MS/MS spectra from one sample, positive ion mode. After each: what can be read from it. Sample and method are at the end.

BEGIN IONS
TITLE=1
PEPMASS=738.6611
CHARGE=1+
57.070 100 C4H9+
439.378 93 C27H51O4+
95.086 67 C7H11+
465.394 62 C29H53O4+
81.070 54 C6H9+
109.101 48 C8H13+
71.086 47 C5H11+
127.112 46 C8H15O+
83.086 34 C6H11+
69.070 32 C5H9+
67.055 31 C5H7+
97.101 28 C7H13+
85.101 27 C6H13+
577.520 26 C37H69O4+
END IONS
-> triacylglycerol; TG 42:1; C45H84O6; [M+NH4]+. Sum composition; the individual chains are not resolved. RT 13.1 min.

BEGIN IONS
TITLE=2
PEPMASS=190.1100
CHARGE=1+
190.110 100 precursor
149.082 36 C7H9N4+
148.087 35 C8H10N3+
173.083 23 C9H9N4+
149.023 19
149.071 19
172.087 18
108.056 14 C5H6N3+
144.980 7
107.060 7 C6H7N2+
132.056 6 C7H6N3+
166.943 6
105.963 5
150.066 4
END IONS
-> Composition C9H12N5+; not identified further. RT 14.1 min.

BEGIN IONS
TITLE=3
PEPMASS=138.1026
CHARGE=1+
138.103 100 precursor
97.076 9 C5H9N2+
56.050 5 C3H6N+
121.076 4 C7H9N2+
57.045 3 C2H5N2+
96.081 2 C6H10N+
80.050 2 C5H6N+
110.072 1 C5H8N3+
98.060 1
98.071 1 C4H8N3+
98.096 1 C6H12N+
83.061 1 C4H7N2+
111.092 1 C6H11N2+
96.055 1 C4H6N3+
END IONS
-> Composition C7H12N3+; not identified further. RT 13.8 min.

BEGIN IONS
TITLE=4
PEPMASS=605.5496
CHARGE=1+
95.085 100 C7H11+
57.070 73 C4H9+
69.070 69 C5H9+
81.070 56 C6H9+
83.086 55 C6H11+
605.550 50 precursor
71.086 50 C5H11+
109.101 48 C8H13+
97.101 41 C7H13+
67.055 36 C5H7+
85.101 33 C6H13+
121.101 32 C9H13+
123.117 28 C9H15+
93.070 21 C7H9+
END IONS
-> Ion C39H73O4+, likely [M+H-H2O]+ of C39H74O5; structure open. Class: Glycerolipids. RT 13.9 min.

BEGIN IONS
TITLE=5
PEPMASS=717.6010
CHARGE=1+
717.602 100 precursor
71.086 95 C5H11+
57.070 66 C4H9+
99.080 54 C6H11O+
411.346 43
95.085 40 C7H11+
85.101 34 C6H13+
433.329 31 C25H46NaO4+
81.070 30 C6H9+
439.379 26 C27H51O4+
109.101 25 C8H13+
97.101 22 C7H13+
83.086 22 C6H11+
461.360 19 C27H50NaO4+
END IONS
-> Ion C43H82NaO6+, likely [M+Na]+ of C43H82O6; structure open. Class: Glycerolipids. RT 13.5 min.

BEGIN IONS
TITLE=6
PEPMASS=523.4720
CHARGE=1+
57.070 100 C4H9+
95.086 80 C7H11+
523.472 79 precursor
71.086 70 C5H11+
85.101 51 C6H13+
81.070 47 C6H9+
109.101 39 C8H13+
83.086 38 C6H11+
67.055 31 C5H7+
123.117 25 C9H15+
69.070 19 C5H9+
211.206 18 C14H27O+
97.101 17 C7H13+
137.132 6 C10H17+
END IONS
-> Ion C33H63O4+, likely [M+H-H2O]+ of C33H64O5; structure open. Class: Glycerolipids. RT 12.4 min.

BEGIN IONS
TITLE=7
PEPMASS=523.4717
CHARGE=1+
57.070 100 C4H9+
71.086 84 C5H11+
523.474 77 precursor
95.085 75 C7H11+
85.101 58 C6H13+
109.101 51 C8H13+
81.070 48 C6H9+
83.086 38 C6H11+
69.070 26 C5H9+
123.117 23 C9H15+
67.055 22 C5H7+
97.101 12 C7H13+
137.132 9 C10H17+
211.205 7 C14H27O+
END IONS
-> Composition C33H63O4+; not identified further. Class: Glycerolipids. RT 12.9 min.

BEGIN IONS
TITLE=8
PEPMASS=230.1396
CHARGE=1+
230.140 100 precursor
148.087 19 C8H10N3+
189.113 16 C10H13N4+
58.066 6 C3H8N+
165.961 6
173.082 5 C9H9N4+
172.085 5
201.135 5
149.071 5
134.072 5 C7H8N3+
END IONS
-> Composition C12H16N5+; not identified further. RT 13.5 min.

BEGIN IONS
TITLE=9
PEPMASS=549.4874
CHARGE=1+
95.086 100 C7H11+
57.070 86 C4H9+
549.487 84 precursor
81.070 73 C6H9+
109.101 64 C8H13+
71.086 54 C5H11+
69.070 53 C5H9+
85.101 45 C6H13+
67.055 39 C5H7+
83.086 37 C6H11+
121.101 37 C9H13+
97.101 34 C7H13+
55.055 23 C4H7+
123.117 21 C9H15+
END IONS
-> Composition C35H65O4+; not identified further. Class: Glycerolipids. RT 12.8 min.

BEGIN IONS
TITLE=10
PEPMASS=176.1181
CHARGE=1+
176.118 100 precursor
136.087 13 C7H10N3+
135.092 9 C8H11N2+
135.003 7
134.071 6 C7H8N3+
148.087 6 C8H10N3+
135.066 2
137.095 2
150.103 2 C8H12N3+
159.067 2
158.071 2
136.099 2 C8H12N2+•
154.097 2
93.045 2 C5H5N2+
END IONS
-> Composition C10H14N3+; not identified further. RT 12.6 min.

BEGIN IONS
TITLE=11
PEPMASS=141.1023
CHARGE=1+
141.102 100 precursor
99.092 90 C5H11N2+
59.061 33 C2H7N2+
83.049 21 C5H7O+
100.076 19 C5H10NO+
82.065 18 C5H8N+
118.967 16
58.066 16 C3H8N+
60.045 9 C2H6NO+
116.972 8
55.055 7 C4H7+
98.071 7
113.108 7 C6H13N2+
99.055 6 C4H7N2O+
END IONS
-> Composition C7H13N2O+; not identified further. RT 13.8 min.

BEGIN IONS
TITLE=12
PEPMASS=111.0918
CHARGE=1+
111.092 100 precursor
70.065 16 C4H8N+
83.060 2 C4H7N2+
69.045 2 C3H5N2+
94.065 1 C6H8N+
93.045 1
71.061 1
70.029 1
END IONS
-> Composition C6H11N2+; not identified further. RT 13.8 min.

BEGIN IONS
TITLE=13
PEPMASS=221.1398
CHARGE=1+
221.140 100 precursor
162.102 98 C9H12N3+
163.098 39 C8H11N4+
204.114 28 C11H14N3O+
179.130 28 C9H15N4+
156.970 26
180.112 23
163.086 23 C9H11N2O+
161.107 23 C10H13N2+
121.076 19 C7H9N2+
124.087 19 C6H10N3+
122.071 18 C6H8N3+
136.086 17 C7H10N3+
179.092 14 C8H11N4O+
END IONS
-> Tentative composition C11H17N4O+. RT 13.8 min.

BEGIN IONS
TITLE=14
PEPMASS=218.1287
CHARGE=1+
218.129 100 precursor
177.114 69
176.119 34 C10H14N3+
82.945 22
149.108 20 C9H13N2+
176.081 20
63.902 15
178.099 15
82.075 13
END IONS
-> Composition C12H16N3O+; not identified further. This ion alone may not settle the call. RT 13.7 min.

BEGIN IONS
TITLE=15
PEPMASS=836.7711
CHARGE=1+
95.086 100 C7H11+
81.070 77 C6H9+
57.070 76 C4H9+
71.086 68 C5H11+
537.488 66 C34H65O4+
69.070 54 C5H9+
85.101 48 C6H13+
109.101 47 C8H13+
563.504 46 C36H67O4+
97.101 45 C7H13+
59.050 44 C3H7O+
83.086 43 C6H11+
67.055 40 C5H7+
123.117 30 C9H15+
END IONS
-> triacylglycerol; TG 49:1; C52H98O6; [M+NH4]+. Only the total of carbons and double bonds is known. RT 13.4 min.

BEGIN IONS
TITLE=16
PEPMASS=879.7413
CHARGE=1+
95.086 100 C7H11+
81.070 90 C6H9+
67.055 71 C5H7+
83.086 52 C6H11+
69.070 50 C5H9+
57.070 47 C4H9+
109.101 43 C8H13+
97.101 41 C7H13+
71.086 34 C5H11+
121.101 30 C9H13+
93.070 24 C7H9+
85.101 24 C6H13+
123.117 23 C9H15+
55.055 21 C4H7+
END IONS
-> Ion C55H100NaO6+, likely [M+Na]+ of C55H100O6; structure open. Class: Glycerolipids. RT 13.4 min.

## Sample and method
Instrument: Q Exactive
Method: C18 RP-UHPLC positive, Q Exactive
Run type: blank
Title: cheese cultures - Jan 2018
Repository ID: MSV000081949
